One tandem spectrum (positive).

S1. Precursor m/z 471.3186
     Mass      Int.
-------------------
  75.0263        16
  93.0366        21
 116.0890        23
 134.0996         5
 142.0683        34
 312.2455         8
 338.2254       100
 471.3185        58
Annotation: No annotation. Retention 462 s.

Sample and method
Source given for the study: environmental samples
MS platform: Q Exactive
Run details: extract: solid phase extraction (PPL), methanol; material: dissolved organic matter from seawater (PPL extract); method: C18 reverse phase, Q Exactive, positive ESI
Data set: Lab ETNP 2017 and 2018
